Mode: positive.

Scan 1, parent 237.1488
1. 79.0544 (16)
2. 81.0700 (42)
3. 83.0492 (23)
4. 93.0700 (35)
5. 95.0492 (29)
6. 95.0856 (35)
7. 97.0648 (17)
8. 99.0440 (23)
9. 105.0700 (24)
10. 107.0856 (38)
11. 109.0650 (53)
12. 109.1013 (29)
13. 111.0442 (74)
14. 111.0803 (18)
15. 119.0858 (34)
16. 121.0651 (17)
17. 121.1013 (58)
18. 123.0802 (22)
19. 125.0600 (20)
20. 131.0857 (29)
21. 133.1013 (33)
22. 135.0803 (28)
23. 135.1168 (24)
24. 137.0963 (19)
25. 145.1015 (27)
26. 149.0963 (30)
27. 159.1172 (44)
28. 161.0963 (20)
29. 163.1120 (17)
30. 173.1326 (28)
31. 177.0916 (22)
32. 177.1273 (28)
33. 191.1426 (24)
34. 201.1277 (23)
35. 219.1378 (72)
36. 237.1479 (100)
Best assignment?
C14H21O3+; most likely C14H20O3 as [M+H]+. No structure assigned. Retention 234 s.
Fragment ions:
237.1479 precursor
219.1378 C14H19O2+ (H2O lost)
201.1277 C14H17O+ (2 H2O lost)
191.1426 C13H19O+ (CH2O2 lost)
177.1273 C12H17O+ (C2H4O2 lost)
177.0916 C11H13O2+ (C3H8O lost)
173.1326 C13H17+ (CH2O2 + H2O lost)
163.1120 C11H15O+ (C3H6O2 lost)
161.0963 C11H13O+ (C3H8O2 lost)
159.1172 C12H15+ (C2H6O3 lost)
149.0963 C10H13O+ (C4H8O2 lost)
145.1015 C11H13+ (C3H8O3 lost)
137.0963 C9H13O+ (C5H8O2 lost)
135.1168 C10H15+ (C4H6O3 lost)
135.0803 C9H11O+ (C5H10O2 lost)
133.1013 C10H13+ (C4H8O3 lost)
131.0857 C10H11+ (C4H10O3 lost)
125.0600 C7H9O2+ (C7H12O lost)
123.0802 C8H11O+ (C6H10O2 lost)
121.1013 C9H13+ (C5H8O3 lost)
121.0651 C8H9O+ (C6H12O2 lost)
119.0858 C9H11+ (C5H10O3 lost)
111.0803 C7H11O+ (C7H10O2 lost)
111.0442 C6H7O2+ (C8H14O lost)
109.1013 C8H13+ (C6H8O3 lost)
109.0650 C7H9O+ (C7H12O2 lost)
107.0856 C8H11+ (C6H10O3 lost)
105.0700 C8H9+ (C6H12O3 lost)
99.0440 C5H7O2+ (C9H14O lost)
97.0648 C6H9O+ (C8H12O2 lost)
95.0856 C7H11+ (C7H10O3 lost)
95.0492 C6H7O+ (C8H14O2 lost)
93.0700 C7H9+ (C7H12O3 lost)
83.0492 C5H7O+ (C9H14O2 lost)
81.0700 C6H9+ (C8H12O3 lost)
79.0544 C6H7+ (C8H14O3 lost)

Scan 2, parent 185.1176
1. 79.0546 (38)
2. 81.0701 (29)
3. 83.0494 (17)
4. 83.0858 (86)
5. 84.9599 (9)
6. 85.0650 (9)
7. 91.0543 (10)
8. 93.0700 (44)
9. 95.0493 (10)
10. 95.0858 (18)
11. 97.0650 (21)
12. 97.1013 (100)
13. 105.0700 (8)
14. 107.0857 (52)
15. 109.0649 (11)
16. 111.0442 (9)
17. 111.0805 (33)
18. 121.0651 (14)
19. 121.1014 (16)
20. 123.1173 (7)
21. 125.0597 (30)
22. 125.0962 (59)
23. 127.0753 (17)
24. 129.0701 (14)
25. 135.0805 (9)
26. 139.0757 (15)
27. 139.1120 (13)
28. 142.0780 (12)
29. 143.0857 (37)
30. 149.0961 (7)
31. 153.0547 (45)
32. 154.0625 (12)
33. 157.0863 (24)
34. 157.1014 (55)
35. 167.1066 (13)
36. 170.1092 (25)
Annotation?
C10H17O3+; most likely C10H16O3 as [M+H]+. No structure assigned. Retention 234 s.
Fragment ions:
167.1066 C10H15O2+ (H2O lost)
157.0863 C8H13O3+ (C2H4 lost)
149.0961 C10H13O+ (2 H2O lost)
139.1120 C9H15O+ (CH2O2 lost)
139.0757 C8H11O2+ (C2H6O lost)
135.0805 C9H11O+ (CH6O2 lost)
127.0753 C7H11O2+ (C3H6O lost)
125.0962 C8H13O+ (C2H4O2 lost)
125.0597 C7H9O2+ (C3H8O lost)
123.1173 C9H15+ (CH2O3 lost)
121.1014 C9H13+ (CH2O2 + H2O lost)
121.0651 C8H9O+ (C2H8O2 lost)
111.0805 C7H11O+ (C3H6O2 lost)
111.0442 C6H7O2+ (C4H10O lost)
109.0649 C7H9O+ (C3H8O2 lost)
107.0857 C8H11+ (C2H6O3 lost)
105.0700 C8H9+ (C2H8O3 lost)
97.1013 C7H13+ (C3H4O3 lost)
97.0650 C6H9O+ (C4H8O2 lost)
95.0858 C7H11+ (C3H6O3 lost)
95.0493 C6H7O+ (C4H10O2 lost)
93.0700 C7H9+ (C3H8O3 lost)
91.0543 C7H7+ (C3H10O3 lost)
85.0650 C5H9O+ (C5H8O2 lost)
83.0858 C6H11+ (C4H6O3 lost)
83.0494 C5H7O+ (C5H10O2 lost)
81.0701 C6H9+ (C4H8O3 lost)
79.0546 C6H7+ (C4H10O3 lost)

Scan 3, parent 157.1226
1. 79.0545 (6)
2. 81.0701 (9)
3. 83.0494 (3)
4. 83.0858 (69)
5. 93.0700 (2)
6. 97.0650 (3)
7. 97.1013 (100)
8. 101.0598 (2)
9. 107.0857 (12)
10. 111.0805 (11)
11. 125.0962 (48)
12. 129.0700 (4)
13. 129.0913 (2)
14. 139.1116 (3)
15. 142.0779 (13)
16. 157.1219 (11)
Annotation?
Ion formula C9H17O2+; adduct and structure open. Retention 235 s.
Fragment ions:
157.1219 precursor
125.0962 C8H13O+ (CH4O lost)
111.0805 C7H11O+ (C2H6O lost)
107.0857 C8H11+ (CH6O2 lost)
97.1013 C7H13+ (C2H4O2 lost)
83.0858 C6H11+ (C3H6O2 lost)
81.0701 C6H9+ (C3H8O2 lost)
79.0545 C6H7+ (C3H10O2 lost)

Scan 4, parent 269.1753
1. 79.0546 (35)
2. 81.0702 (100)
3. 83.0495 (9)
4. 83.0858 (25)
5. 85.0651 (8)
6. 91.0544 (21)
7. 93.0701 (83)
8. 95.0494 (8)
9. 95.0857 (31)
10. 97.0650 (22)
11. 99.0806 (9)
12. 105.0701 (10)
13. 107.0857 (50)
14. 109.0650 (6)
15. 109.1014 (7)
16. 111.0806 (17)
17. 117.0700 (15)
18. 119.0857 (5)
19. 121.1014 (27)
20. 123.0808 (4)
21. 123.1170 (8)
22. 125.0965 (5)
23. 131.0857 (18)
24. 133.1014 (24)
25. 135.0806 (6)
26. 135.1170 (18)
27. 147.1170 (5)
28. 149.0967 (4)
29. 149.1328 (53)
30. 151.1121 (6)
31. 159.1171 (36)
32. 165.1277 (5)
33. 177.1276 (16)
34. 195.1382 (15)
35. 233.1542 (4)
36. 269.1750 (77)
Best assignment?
Ion formula C15H25O4+; adduct and structure open. Retention 237 s.
Fragment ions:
269.1750 precursor
195.1382 C12H19O2+ (C3H6O2 lost)
177.1276 C12H17O+ (C3H8O3 lost)
165.1277 C11H17O+ (C4H8O3 lost)
159.1171 C12H15+ (C3H10O4 lost)
151.1121 C10H15O+ (C5H10O3 lost)
149.1328 C11H17+ (C4H8O4 lost)
147.1170 C11H15+ (C4H10O4 lost)
135.1170 C10H15+ (C5H10O4 lost)
135.0806 C9H11O+ (C6H14O3 lost)
133.1014 C10H13+ (C5H12O4 lost)
131.0857 C10H11+ (C5H14O4 lost)
125.0965 C8H13O+ (C7H12O3 lost)
123.1170 C9H15+ (C6H10O4 lost)
121.1014 C9H13+ (C6H12O4 lost)
119.0857 C9H11+ (C6H14O4 lost)
117.0700 C9H9+ (C6H16O4 lost)
111.0806 C7H11O+ (C8H14O3 lost)
109.1014 C8H13+ (C7H12O4 lost)
109.0650 C7H9O+ (C8H16O3 lost)
107.0857 C8H11+ (C7H14O4 lost)
105.0701 C8H9+ (C7H16O4 lost)
99.0806 C6H11O+ (C9H14O3 lost)
97.0650 C6H9O+ (C9H16O3 lost)
95.0857 C7H11+ (C8H14O4 lost)
95.0494 C6H7O+ (C9H18O3 lost)
93.0701 C7H9+ (C8H16O4 lost)
91.0544 C7H7+ (C8H18O4 lost)
85.0651 C5H9O+ (C10H16O3 lost)
83.0858 C6H11+ (C9H14O4 lost)
83.0495 C5H7O+ (C10H18O3 lost)
81.0702 C6H9+ (C9H16O4 lost)
79.0546 C6H7+ (C9H18O4 lost)

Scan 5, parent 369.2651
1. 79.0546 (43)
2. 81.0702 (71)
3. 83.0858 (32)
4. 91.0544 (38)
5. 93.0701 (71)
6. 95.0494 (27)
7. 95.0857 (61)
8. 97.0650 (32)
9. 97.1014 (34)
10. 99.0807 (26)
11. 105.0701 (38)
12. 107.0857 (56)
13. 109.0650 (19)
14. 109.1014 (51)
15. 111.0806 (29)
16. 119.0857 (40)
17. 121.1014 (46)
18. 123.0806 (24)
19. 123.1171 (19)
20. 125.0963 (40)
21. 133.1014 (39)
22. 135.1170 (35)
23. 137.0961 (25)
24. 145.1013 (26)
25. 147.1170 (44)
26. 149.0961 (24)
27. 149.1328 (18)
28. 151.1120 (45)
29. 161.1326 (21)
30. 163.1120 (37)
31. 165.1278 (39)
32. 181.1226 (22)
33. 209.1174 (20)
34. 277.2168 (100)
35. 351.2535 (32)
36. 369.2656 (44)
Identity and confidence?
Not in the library, but it fragments like MG 18:2 offset by +13.9793 = +O -H2. Likely C21H36O5, observed as [M+H]+. The link is tentative. Retention 238 s.
Fragment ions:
369.2656 precursor
351.2535 C21H35O4+ (H2O lost)
277.2168 C18H29O2+ (C3H8O3 lost)
181.1226 C11H17O2+ (C10H20O3 lost)
165.1278 C11H17O+
163.1120 C11H15O+
161.1326 C12H17+
151.1120 C10H15O+
149.1328 C11H17+
149.0961 C10H13O+
147.1170 C11H15+
137.0961 C9H13O+
135.1170 C10H15+
133.1014 C10H13+
125.0963 C8H13O+
123.1171 C9H15+
123.0806 C8H11O+
121.1014 C9H13+
119.0857 C9H11+
111.0806 C7H11O+
109.1014 C8H13+
109.0650 C7H9O+
107.0857 C8H11+
105.0701 C8H9+
99.0807 C6H11O+
97.1014 C7H13+
97.0650 C6H9O+
95.0857 C7H11+
95.0494 C6H7O+
93.0701 C7H9+
91.0544 C7H7+
83.0858 C6H11+
81.0702 C6H9+
79.0546 C6H7+

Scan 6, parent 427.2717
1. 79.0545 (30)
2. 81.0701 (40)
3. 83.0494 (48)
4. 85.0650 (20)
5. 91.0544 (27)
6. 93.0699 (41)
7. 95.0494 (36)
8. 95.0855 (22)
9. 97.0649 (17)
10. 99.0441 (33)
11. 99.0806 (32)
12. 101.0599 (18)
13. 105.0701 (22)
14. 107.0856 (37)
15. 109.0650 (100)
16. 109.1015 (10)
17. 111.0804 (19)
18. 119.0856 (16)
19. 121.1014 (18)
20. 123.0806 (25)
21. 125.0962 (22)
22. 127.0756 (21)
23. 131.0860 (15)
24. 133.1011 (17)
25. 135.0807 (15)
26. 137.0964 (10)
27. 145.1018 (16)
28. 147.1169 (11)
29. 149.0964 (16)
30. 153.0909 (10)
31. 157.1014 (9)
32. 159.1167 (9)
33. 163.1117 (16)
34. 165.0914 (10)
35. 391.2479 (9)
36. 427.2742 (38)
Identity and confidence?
Level 4: C23H38O7 | [M+H]+. Retention 241 s.
Fragment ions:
427.2742 precursor
391.2479 C23H35O5+ (2 H2O lost)
165.0914 C10H13O2+
163.1117 C11H15O+
159.1167 C12H15+
157.1014 C12H13+
153.0909 C9H13O2+
149.0964 C10H13O+
147.1169 C11H15+
145.1018 C11H13+
137.0964 C9H13O+
135.0807 C9H11O+
133.1011 C10H13+
131.0860 C10H11+
127.0756 C7H11O2+
125.0962 C8H13O+
123.0806 C8H11O+
121.1014 C9H13+
119.0856 C9H11+
111.0804 C7H11O+
109.1015 C8H13+
109.0650 C7H9O+
107.0856 C8H11+
105.0701 C8H9+
101.0599 C5H9O2+
99.0806 C6H11O+
99.0441 C5H7O2+
97.0649 C6H9O+
95.0855 C7H11+
95.0494 C6H7O+
93.0699 C7H9+
91.0544 C7H7+
85.0650 C5H9O+
83.0494 C5H7O+
81.0701 C6H9+
79.0545 C6H7+

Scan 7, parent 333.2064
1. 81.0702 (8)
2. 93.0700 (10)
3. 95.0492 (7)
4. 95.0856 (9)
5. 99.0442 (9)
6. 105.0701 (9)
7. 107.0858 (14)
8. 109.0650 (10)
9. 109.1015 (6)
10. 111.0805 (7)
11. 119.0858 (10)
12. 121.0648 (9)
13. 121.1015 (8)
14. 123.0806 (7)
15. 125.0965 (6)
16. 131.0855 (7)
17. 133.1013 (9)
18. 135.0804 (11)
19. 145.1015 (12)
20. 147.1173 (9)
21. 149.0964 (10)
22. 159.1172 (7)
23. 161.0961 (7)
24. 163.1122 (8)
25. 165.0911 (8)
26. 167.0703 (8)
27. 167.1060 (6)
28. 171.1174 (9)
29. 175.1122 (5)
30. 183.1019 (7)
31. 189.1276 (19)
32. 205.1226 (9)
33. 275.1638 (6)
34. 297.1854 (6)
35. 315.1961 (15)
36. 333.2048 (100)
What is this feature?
Ion formula C20H29O4+; adduct and structure open. Retention 242 s.
Fragment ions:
333.2048 precursor
315.1961 C20H27O3+ (H2O lost)
297.1854 C20H25O2+ (2 H2O lost)
275.1638 C17H23O3+ (C3H6O lost)
205.1226 C13H17O2+ (C7H12O2 lost)
189.1276 C13H17O+ (C7H12O3 lost)
183.1019 C10H15O3+ (C10H14O lost)
175.1122 C12H15O+ (C8H14O3 lost)
171.1174 C13H15+ (C7H14O4 lost)
167.1060 C10H15O2+ (C10H14O2 lost)
167.0703 C9H11O3+ (C11H18O lost)
165.0911 C10H13O2+ (C10H16O2 lost)
163.1122 C11H15O+ (C9H14O3 lost)
161.0961 C11H13O+ (C9H16O3 lost)
159.1172 C12H15+ (C8H14O4 lost)
149.0964 C10H13O+ (C10H16O3 lost)
147.1173 C11H15+ (C9H14O4 lost)
145.1015 C11H13+ (C9H16O4 lost)
135.0804 C9H11O+ (C11H18O3 lost)
133.1013 C10H13+
131.0855 C10H11+
125.0965 C8H13O+
123.0806 C8H11O+
121.1015 C9H13+
121.0648 C8H9O+
119.0858 C9H11+
111.0805 C7H11O+
109.1015 C8H13+
109.0650 C7H9O+
107.0858 C8H11+
105.0701 C8H9+
99.0442 C5H7O2+
95.0856 C7H11+
95.0492 C6H7O+
93.0700 C7H9+
81.0702 C6H9+

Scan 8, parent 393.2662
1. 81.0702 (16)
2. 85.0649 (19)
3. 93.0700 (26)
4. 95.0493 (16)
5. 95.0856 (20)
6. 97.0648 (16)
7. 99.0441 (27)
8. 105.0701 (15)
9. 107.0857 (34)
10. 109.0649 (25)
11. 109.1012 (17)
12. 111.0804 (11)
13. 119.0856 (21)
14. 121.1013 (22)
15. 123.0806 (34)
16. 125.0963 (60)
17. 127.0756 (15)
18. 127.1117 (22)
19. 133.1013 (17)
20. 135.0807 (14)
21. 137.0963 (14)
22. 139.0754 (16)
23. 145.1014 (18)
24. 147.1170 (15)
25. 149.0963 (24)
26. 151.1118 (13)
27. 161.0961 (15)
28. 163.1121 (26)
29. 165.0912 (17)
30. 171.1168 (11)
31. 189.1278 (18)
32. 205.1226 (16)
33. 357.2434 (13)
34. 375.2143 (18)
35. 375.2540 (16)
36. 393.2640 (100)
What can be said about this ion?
Tentative composition C23H37O5+. Retention 242 s.
Fragment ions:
393.2640 precursor
375.2540 C23H35O4+ (H2O lost)
357.2434 C23H33O3+ (2 H2O lost)
205.1226 C13H17O2+ (C10H20O3 lost)
189.1278 C13H17O+
171.1168 C13H15+
165.0912 C10H13O2+
163.1121 C11H15O+
161.0961 C11H13O+
151.1118 C10H15O+
149.0963 C10H13O+
147.1170 C11H15+
145.1014 C11H13+
139.0754 C8H11O2+
137.0963 C9H13O+
135.0807 C9H11O+
133.1013 C10H13+
127.1117 C8H15O+
127.0756 C7H11O2+
125.0963 C8H13O+
123.0806 C8H11O+
121.1013 C9H13+
119.0856 C9H11+
111.0804 C7H11O+
109.1012 C8H13+
109.0649 C7H9O+
107.0857 C8H11+
105.0701 C8H9+
99.0441 C5H7O2+
97.0648 C6H9O+
95.0856 C7H11+
95.0493 C6H7O+
93.0700 C7H9+
85.0649 C5H9O+
81.0702 C6H9+

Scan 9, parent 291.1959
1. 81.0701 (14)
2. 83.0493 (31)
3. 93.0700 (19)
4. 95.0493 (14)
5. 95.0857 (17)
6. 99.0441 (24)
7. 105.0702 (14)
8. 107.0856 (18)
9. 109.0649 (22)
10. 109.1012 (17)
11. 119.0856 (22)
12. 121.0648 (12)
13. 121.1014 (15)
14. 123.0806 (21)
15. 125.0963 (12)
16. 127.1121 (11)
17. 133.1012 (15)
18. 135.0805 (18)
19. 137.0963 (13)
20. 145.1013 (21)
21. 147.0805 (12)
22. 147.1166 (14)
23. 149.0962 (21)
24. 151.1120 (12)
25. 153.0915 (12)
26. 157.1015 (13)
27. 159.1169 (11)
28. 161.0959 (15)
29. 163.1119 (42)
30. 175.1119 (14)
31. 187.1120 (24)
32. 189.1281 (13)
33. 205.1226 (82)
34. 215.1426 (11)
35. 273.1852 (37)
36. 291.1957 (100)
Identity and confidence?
Ion formula C18H27O3+; adduct and structure open. Retention 243 s.
Fragment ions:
291.1957 precursor
273.1852 C18H25O2+ (H2O lost)
215.1426 C15H19O+ (C3H8O2 lost)
205.1226 C13H17O2+ (C5H10O lost)
189.1281 C13H17O+ (C5H10O2 lost)
187.1120 C13H15O+ (C5H12O2 lost)
175.1119 C12H15O+ (C6H12O2 lost)
163.1119 C11H15O+ (C7H12O2 lost)
161.0959 C11H13O+ (C7H14O2 lost)
159.1169 C12H15+ (C6H12O3 lost)
157.1015 C12H13+ (C6H14O3 lost)
153.0915 C9H13O2+ (C9H14O lost)
151.1120 C10H15O+ (C8H12O2 lost)
149.0962 C10H13O+ (C8H14O2 lost)
147.1166 C11H15+ (C7H12O3 lost)
147.0805 C10H11O+ (C8H16O2 lost)
145.1013 C11H13+ (C7H14O3 lost)
137.0963 C9H13O+ (C9H14O2 lost)
135.0805 C9H11O+ (C9H16O2 lost)
133.1012 C10H13+ (C8H14O3 lost)
127.1121 C8H15O+ (C10H12O2 lost)
125.0963 C8H13O+ (C10H14O2 lost)
123.0806 C8H11O+ (C10H16O2 lost)
121.1014 C9H13+ (C9H14O3 lost)
121.0648 C8H9O+ (C10H18O2 lost)
119.0856 C9H11+ (C9H16O3 lost)
109.1012 C8H13+ (C10H14O3 lost)
109.0649 C7H9O+ (C11H18O2 lost)
107.0856 C8H11+ (C10H16O3 lost)
105.0702 C8H9+ (C10H18O3 lost)
99.0441 C5H7O2+ (C13H20O lost)
95.0857 C7H11+ (C11H16O3 lost)
95.0493 C6H7O+ (C12H20O2 lost)
93.0700 C7H9+ (C11H18O3 lost)
83.0493 C5H7O+
81.0701 C6H9+

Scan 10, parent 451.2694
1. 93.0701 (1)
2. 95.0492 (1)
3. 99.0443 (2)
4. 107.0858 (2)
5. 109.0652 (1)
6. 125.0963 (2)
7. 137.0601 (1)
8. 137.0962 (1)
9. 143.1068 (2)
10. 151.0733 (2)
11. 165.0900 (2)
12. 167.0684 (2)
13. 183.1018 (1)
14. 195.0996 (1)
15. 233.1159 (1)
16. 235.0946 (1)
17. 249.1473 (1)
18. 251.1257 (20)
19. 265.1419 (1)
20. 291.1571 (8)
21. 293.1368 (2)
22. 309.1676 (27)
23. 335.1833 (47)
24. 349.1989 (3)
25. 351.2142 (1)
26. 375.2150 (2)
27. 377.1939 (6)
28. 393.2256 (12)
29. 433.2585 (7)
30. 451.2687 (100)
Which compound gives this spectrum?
Not annotated. Retention 244 s.

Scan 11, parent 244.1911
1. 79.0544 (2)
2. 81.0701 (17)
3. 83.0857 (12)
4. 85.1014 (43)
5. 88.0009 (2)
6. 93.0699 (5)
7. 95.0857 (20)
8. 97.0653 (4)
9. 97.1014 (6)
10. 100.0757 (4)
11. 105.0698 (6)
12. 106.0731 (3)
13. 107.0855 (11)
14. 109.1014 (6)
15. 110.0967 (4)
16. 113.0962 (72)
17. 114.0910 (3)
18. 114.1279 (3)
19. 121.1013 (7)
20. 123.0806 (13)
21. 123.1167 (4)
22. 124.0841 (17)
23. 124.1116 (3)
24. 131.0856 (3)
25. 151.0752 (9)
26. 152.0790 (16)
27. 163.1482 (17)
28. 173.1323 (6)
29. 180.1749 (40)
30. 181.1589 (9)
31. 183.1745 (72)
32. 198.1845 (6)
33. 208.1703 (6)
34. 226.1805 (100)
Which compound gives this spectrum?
C13H26NO3+; most likely C13H25NO3 as [M+H]+. No structure assigned. Retention 244 s.
Fragment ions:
226.1805 C13H24NO2+ (H2O lost)
208.1703 C13H22NO+ (2 H2O lost)
183.1745 C12H23O+ (CH3NO2 lost)
181.1589 C12H21O+ (CH5NO2 lost)
180.1749 C12H22N+ (CH2O2 + H2O lost)
173.1323 C13H17+ (H9NO3 lost)
163.1482 C12H19+ (CH7NO3 lost)
123.1167 C9H15+ (C4H11NO3 lost)
123.0806 C8H11O+ (C5H15NO2 lost)
121.1013 C9H13+ (C4H13NO3 lost)
113.0962 C7H13O+ (C6H13NO2 lost)
110.0967 C7H12N+ (C6H14O3 lost)
109.1014 C8H13+ (C5H13NO3 lost)
107.0855 C8H11+ (C5H15NO3 lost)
105.0698 C8H9+ (C5H17NO3 lost)
97.1014 C7H13+ (C6H13NO3 lost)
95.0857 C7H11+ (C6H15NO3 lost)
93.0699 C7H9+ (C6H17NO3 lost)
85.1014 C6H13+ (C7H13NO3 lost)
83.0857 C6H11+ (C7H15NO3 lost)
81.0701 C6H9+ (C7H17NO3 lost)

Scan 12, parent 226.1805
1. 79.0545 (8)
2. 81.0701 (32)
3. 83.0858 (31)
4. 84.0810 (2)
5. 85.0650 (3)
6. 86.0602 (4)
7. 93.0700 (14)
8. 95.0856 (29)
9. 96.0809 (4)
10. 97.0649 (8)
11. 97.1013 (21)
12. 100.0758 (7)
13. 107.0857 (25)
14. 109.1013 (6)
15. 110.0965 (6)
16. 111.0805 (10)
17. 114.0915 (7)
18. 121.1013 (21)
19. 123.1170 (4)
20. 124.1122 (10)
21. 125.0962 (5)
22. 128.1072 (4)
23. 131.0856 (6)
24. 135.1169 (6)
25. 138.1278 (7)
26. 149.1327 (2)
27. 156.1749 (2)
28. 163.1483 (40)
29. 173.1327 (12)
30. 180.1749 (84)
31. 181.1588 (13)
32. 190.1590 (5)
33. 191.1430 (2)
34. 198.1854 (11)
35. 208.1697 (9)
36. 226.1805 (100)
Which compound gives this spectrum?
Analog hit: Brassylic acid | O=C(O)CCCCCCCCCCCC(=O)O | [M+H-H2O]+ | delta -0.9840 | +HN -O. That gives C13H24NO2+. Suggests O replaced by NH (such as acid to amide). Treat the relationship as a lead only. May be an in-source fragment of scan 11. Retention 244 s.
Fragment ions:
226.1805 precursor
208.1697 C13H22NO+ (H2O lost)
191.1430 C13H19O+ (H2O + NH3 lost)
190.1590 C13H20N+ (2 H2O lost)
181.1588 C12H21O+ (CH3NO lost)
180.1749 C12H22N+ (CH2O2 lost)
173.1327 C13H17+ (2 H2O + NH3 lost)
163.1483 C12H19+ (CH5NO2 lost)
149.1327 C11H17+ (C2H7NO2 lost)
138.1278 C9H16N+ (C4H8O2 lost)
135.1169 C10H15+ (C3H9NO2 lost)
131.0856 C10H11+ (C3H13NO2 lost)
128.1072 C7H14NO+ (C6H10O lost)
125.0962 C8H13O+ (C5H11NO lost)
124.1122 C8H14N+ (C5H10O2 lost)
123.1170 C9H15+ (C4H9NO2 lost)
121.1013 C9H13+ (C4H11NO2 lost)
114.0915 C6H12NO+ (C7H12O lost)
111.0805 C7H11O+ (C6H13NO lost)
110.0965 C7H12N+ (C6H12O2 lost)
109.1013 C8H13+ (C5H11NO2 lost)
107.0857 C8H11+ (C5H13NO2 lost)
100.0758 C5H10NO+ (C8H14O lost)
97.1013 C7H13+ (C6H11NO2 lost)
97.0649 C6H9O+ (C7H15NO lost)
96.0809 C6H10N+ (C7H14O2 lost)
95.0856 C7H11+ (C6H13NO2 lost)
93.0700 C7H9+ (C6H15NO2 lost)
85.0650 C5H9O+ (C8H15NO lost)
84.0810 C5H10N+ (C8H14O2 lost)
83.0858 C6H11+ (C7H13NO2 lost)
81.0701 C6H9+ (C7H15NO2 lost)
79.0545 C6H7+ (C7H17NO2 lost)

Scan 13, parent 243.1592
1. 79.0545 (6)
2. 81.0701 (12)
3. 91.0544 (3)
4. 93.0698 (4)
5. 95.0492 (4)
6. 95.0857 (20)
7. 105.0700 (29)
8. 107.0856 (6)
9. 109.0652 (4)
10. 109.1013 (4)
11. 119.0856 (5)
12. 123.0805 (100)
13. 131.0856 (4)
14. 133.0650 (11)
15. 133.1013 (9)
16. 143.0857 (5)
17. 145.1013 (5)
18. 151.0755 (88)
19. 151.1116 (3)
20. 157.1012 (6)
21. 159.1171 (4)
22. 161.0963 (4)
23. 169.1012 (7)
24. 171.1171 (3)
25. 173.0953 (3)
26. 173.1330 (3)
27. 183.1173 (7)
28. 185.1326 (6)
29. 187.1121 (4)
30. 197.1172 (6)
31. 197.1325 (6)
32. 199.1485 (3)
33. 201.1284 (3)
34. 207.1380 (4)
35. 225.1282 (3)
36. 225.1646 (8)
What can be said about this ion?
C13H23O4+; most likely C13H22O4 as [M+H]+. No structure assigned. Retention 246 s.
Fragment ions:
197.1172 C11H17O3+ (C2H6O lost)
161.0963 C11H13O+ (C2H10O3 lost)
159.1171 C12H15+ (CH8O4 lost)
157.1012 C12H13+ (CH10O4 lost)
145.1013 C11H13+ (C2H10O4 lost)
143.0857 C11H11+ (C2H12O4 lost)
133.1013 C10H13+ (C3H10O4 lost)
133.0650 C9H9O+ (C4H14O3 lost)
131.0856 C10H11+ (C3H12O4 lost)
123.0805 C8H11O+ (C5H12O3 lost)
119.0856 C9H11+ (C4H12O4 lost)
109.1013 C8H13+ (C5H10O4 lost)
109.0652 C7H9O+ (C6H14O3 lost)
107.0856 C8H11+ (C5H12O4 lost)
105.0700 C8H9+ (C5H14O4 lost)
95.0857 C7H11+ (C6H12O4 lost)
81.0701 C6H9+ (C7H14O4 lost)
79.0545 C6H7+ (C7H16O4 lost)

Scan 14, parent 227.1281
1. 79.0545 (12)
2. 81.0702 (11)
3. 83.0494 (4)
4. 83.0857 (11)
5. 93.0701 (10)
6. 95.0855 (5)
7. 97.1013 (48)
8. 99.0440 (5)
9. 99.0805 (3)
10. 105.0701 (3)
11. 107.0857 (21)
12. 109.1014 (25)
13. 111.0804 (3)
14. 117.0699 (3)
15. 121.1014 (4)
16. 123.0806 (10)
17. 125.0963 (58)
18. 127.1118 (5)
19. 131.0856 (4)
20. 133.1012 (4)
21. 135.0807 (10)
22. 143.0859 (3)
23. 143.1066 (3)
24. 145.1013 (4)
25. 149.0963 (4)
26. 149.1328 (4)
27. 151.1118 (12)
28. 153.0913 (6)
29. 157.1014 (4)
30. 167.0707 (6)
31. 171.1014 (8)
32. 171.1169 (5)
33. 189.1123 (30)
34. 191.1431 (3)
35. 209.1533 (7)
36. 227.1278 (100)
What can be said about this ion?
Ion formula C12H19O4+; adduct and structure open. Possibly formed in the source. Retention 247 s.
Fragment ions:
227.1278 precursor
189.1123 C9H17O4+ (C3H2 lost)
171.1014 C9H15O3+ (C3H4O lost)
167.0707 C9H11O3+ (C3H8O lost)
153.0913 C9H13O2+ (C3H6O2 lost)
151.1118 C10H15O+ (C2H4O3 lost)
149.1328 C11H17+ (CH2O4 lost)
149.0963 C10H13O+ (C2H6O3 lost)
145.1013 C11H13+ (CH6O4 lost)
143.1066 C8H15O2+ (C4H4O2 lost)
143.0859 C11H11+ (CH8O4 lost)
135.0807 C9H11O+ (C3H8O3 lost)
133.1012 C10H13+ (C2H6O4 lost)
131.0856 C10H11+ (C2H8O4 lost)
127.1118 C8H15O+ (C4H4O3 lost)
125.0963 C8H13O+ (C4H6O3 lost)
123.0806 C8H11O+ (C4H8O3 lost)
121.1014 C9H13+ (C3H6O4 lost)
117.0699 C9H9+ (C3H10O4 lost)
111.0804 C7H11O+ (C5H8O3 lost)
109.1014 C8H13+ (C4H6O4 lost)
107.0857 C8H11+ (C4H8O4 lost)
105.0701 C8H9+ (C4H10O4 lost)
99.0805 C6H11O+ (C6H8O3 lost)
99.0440 C5H7O2+ (C7H12O2 lost)
97.1013 C7H13+ (C5H6O4 lost)
95.0855 C7H11+ (C5H8O4 lost)
93.0701 C7H9+ (C5H10O4 lost)
83.0857 C6H11+ (C6H8O4 lost)
83.0494 C5H7O+ (C7H12O3 lost)
81.0702 C6H9+ (C6H10O4 lost)
79.0545 C6H7+ (C6H12O4 lost)

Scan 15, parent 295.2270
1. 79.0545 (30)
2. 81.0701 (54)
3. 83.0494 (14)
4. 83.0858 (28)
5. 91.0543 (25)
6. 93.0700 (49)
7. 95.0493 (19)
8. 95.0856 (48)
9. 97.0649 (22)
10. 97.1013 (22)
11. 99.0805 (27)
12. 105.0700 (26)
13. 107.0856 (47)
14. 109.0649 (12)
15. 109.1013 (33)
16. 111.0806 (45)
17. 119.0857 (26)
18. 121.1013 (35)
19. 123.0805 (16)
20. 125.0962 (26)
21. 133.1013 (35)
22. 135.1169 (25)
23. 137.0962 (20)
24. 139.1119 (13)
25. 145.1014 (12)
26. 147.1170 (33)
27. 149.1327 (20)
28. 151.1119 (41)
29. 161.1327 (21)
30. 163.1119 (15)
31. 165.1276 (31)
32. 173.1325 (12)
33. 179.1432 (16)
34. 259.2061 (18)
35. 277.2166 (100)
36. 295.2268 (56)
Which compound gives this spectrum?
Ion formula C18H31O3+; adduct and structure open. Retention 248 s.
Fragment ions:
295.2268 precursor
277.2166 C18H29O2+ (H2O lost)
259.2061 C18H27O+ (2 H2O lost)
179.1432 C12H19O+ (C6H12O2 lost)
165.1276 C11H17O+ (C7H14O2 lost)
163.1119 C11H15O+ (C7H16O2 lost)
161.1327 C12H17+ (C6H14O3 lost)
151.1119 C10H15O+ (C8H16O2 lost)
149.1327 C11H17+ (C7H14O3 lost)
147.1170 C11H15+ (C7H16O3 lost)
145.1014 C11H13+ (C7H18O3 lost)
139.1119 C9H15O+ (C9H16O2 lost)
137.0962 C9H13O+ (C9H18O2 lost)
135.1169 C10H15+ (C8H16O3 lost)
133.1013 C10H13+ (C8H18O3 lost)
125.0962 C8H13O+ (C10H18O2 lost)
123.0805 C8H11O+ (C10H20O2 lost)
121.1013 C9H13+ (C9H18O3 lost)
119.0857 C9H11+ (C9H20O3 lost)
111.0806 C7H11O+ (C11H20O2 lost)
109.1013 C8H13+ (C10H18O3 lost)
109.0649 C7H9O+ (C11H22O2 lost)
107.0856 C8H11+ (C10H20O3 lost)
105.0700 C8H9+ (C10H22O3 lost)
99.0805 C6H11O+ (C12H20O2 lost)
97.1013 C7H13+ (C11H18O3 lost)
97.0649 C6H9O+ (C12H22O2 lost)
95.0856 C7H11+
95.0493 C6H7O+
93.0700 C7H9+
91.0543 C7H7+
83.0858 C6H11+
83.0494 C5H7O+
81.0701 C6H9+
79.0545 C6H7+

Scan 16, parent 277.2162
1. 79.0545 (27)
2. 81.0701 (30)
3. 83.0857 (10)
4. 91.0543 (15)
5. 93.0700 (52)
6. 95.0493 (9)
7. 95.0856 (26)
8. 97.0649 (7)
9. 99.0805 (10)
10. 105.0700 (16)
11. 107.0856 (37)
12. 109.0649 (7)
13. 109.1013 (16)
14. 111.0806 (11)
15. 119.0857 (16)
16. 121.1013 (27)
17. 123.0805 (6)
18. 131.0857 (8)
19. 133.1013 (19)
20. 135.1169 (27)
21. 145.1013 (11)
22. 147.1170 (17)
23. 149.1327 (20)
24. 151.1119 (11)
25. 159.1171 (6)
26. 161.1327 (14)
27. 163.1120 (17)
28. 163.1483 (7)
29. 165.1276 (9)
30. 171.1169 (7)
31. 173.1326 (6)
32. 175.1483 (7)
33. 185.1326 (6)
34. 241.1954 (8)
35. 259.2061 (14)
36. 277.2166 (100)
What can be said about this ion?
Ion formula C18H29O2+; adduct and structure open. Retention 248 s.
Fragment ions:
277.2166 precursor
259.2061 C18H27O+ (H2O lost)
241.1954 C18H25+ (2 H2O lost)
175.1483 C13H19+ (C5H10O2 lost)
173.1326 C13H17+ (C5H12O2 lost)
165.1276 C11H17O+ (C7H12O lost)
163.1483 C12H19+ (C6H10O2 lost)
163.1120 C11H15O+ (C7H14O lost)
161.1327 C12H17+ (C6H12O2 lost)
159.1171 C12H15+ (C6H14O2 lost)
151.1119 C10H15O+ (C8H14O lost)
149.1327 C11H17+ (C7H12O2 lost)
147.1170 C11H15+ (C7H14O2 lost)
145.1013 C11H13+ (C7H16O2 lost)
135.1169 C10H15+ (C8H14O2 lost)
133.1013 C10H13+ (C8H16O2 lost)
131.0857 C10H11+ (C8H18O2 lost)
123.0805 C8H11O+ (C10H18O lost)
121.1013 C9H13+ (C9H16O2 lost)
119.0857 C9H11+ (C9H18O2 lost)
111.0806 C7H11O+ (C11H18O lost)
109.1013 C8H13+ (C10H16O2 lost)
109.0649 C7H9O+ (C11H20O lost)
107.0856 C8H11+ (C10H18O2 lost)
105.0700 C8H9+ (C10H20O2 lost)
99.0805 C6H11O+ (C12H18O lost)
97.0649 C6H9O+ (C12H20O lost)
95.0856 C7H11+ (C11H18O2 lost)
95.0493 C6H7O+ (C12H22O lost)
93.0700 C7H9+ (C11H20O2 lost)
91.0543 C7H7+ (C11H22O2 lost)
83.0857 C6H11+ (C12H18O2 lost)
81.0701 C6H9+ (C12H20O2 lost)
79.0545 C6H7+ (C12H22O2 lost)

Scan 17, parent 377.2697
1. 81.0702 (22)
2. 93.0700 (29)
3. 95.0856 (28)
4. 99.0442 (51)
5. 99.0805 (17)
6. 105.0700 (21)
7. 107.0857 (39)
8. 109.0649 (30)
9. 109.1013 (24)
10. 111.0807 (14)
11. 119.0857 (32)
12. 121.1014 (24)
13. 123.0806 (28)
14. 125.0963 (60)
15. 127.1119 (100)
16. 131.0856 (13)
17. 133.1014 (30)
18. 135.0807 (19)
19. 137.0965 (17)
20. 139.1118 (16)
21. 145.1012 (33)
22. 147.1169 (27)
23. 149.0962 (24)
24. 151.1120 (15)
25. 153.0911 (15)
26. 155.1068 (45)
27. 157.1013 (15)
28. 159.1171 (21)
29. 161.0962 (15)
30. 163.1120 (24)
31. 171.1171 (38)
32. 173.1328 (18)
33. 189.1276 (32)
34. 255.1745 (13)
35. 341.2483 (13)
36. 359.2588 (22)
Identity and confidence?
Tentative composition C23H37O4+. This ion alone may not settle the call. Retention 248 s.
Fragment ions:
359.2588 C23H35O3+ (H2O lost)
341.2483 C23H33O2+ (2 H2O lost)
189.1276 C13H17O+ (C10H20O3 lost)
173.1328 C13H17+
171.1171 C13H15+
163.1120 C11H15O+
161.0962 C11H13O+
159.1171 C12H15+
157.1013 C12H13+
155.1068 C9H15O2+
153.0911 C9H13O2+
151.1120 C10H15O+
149.0962 C10H13O+
147.1169 C11H15+
145.1012 C11H13+
139.1118 C9H15O+
137.0965 C9H13O+
135.0807 C9H11O+
133.1014 C10H13+
131.0856 C10H11+
127.1119 C8H15O+
125.0963 C8H13O+
123.0806 C8H11O+
121.1014 C9H13+
119.0857 C9H11+
111.0807 C7H11O+
109.1013 C8H13+
109.0649 C7H9O+
107.0857 C8H11+
105.0700 C8H9+
99.0805 C6H11O+
99.0442 C5H7O2+
95.0856 C7H11+
93.0700 C7H9+
81.0702 C6H9+

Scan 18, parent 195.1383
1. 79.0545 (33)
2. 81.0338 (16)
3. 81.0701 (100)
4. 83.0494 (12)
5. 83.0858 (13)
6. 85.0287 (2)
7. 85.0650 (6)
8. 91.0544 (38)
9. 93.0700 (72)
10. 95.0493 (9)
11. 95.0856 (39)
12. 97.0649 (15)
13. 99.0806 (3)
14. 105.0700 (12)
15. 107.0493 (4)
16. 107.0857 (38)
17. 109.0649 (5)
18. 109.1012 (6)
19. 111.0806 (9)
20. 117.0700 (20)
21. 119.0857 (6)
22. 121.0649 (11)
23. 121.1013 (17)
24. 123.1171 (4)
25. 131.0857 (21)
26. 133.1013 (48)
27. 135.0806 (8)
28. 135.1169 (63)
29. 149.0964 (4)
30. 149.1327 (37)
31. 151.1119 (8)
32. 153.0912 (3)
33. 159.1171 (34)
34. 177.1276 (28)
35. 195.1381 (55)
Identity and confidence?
Ion formula C12H19O2+; adduct and structure open. Retention 248 s.
Fragment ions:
195.1381 precursor
177.1276 C12H17O+ (H2O lost)
159.1171 C12H15+ (2 H2O lost)
151.1119 C10H15O+ (C2H4O lost)
149.1327 C11H17+ (CH2O2 lost)
149.0964 C10H13O+ (C2H6O lost)
135.1169 C10H15+ (C2H4O2 lost)
135.0806 C9H11O+ (C3H8O lost)
133.1013 C10H13+ (C2H6O2 lost)
131.0857 C10H11+ (C2H8O2 lost)
123.1171 C9H15+ (C3H4O2 lost)
121.1013 C9H13+ (C3H6O2 lost)
121.0649 C8H9O+ (C4H10O lost)
119.0857 C9H11+ (C3H8O2 lost)
117.0700 C9H9+ (C3H10O2 lost)
111.0806 C7H11O+ (C5H8O lost)
109.1012 C8H13+ (C4H6O2 lost)
109.0649 C7H9O+ (C5H10O lost)
107.0857 C8H11+ (C4H8O2 lost)
105.0700 C8H9+ (C4H10O2 lost)
97.0649 C6H9O+ (C6H10O lost)
95.0856 C7H11+ (C5H8O2 lost)
95.0493 C6H7O+ (C6H12O lost)
93.0700 C7H9+ (C5H10O2 lost)
91.0544 C7H7+ (C5H12O2 lost)
85.0650 C5H9O+ (C7H10O lost)
83.0858 C6H11+ (C6H8O2 lost)
83.0494 C5H7O+ (C7H12O lost)
81.0701 C6H9+ (C6H10O2 lost)
81.0338 C5H5O+ (C7H14O lost)
79.0545 C6H7+ (C6H12O2 lost)

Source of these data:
Organism listed for the study: Homo sapiens
Mass spectrometer: Q Exactive
Setting: house
Material: surface swab
Extract: ethanol
Title: Homechem LCMS data
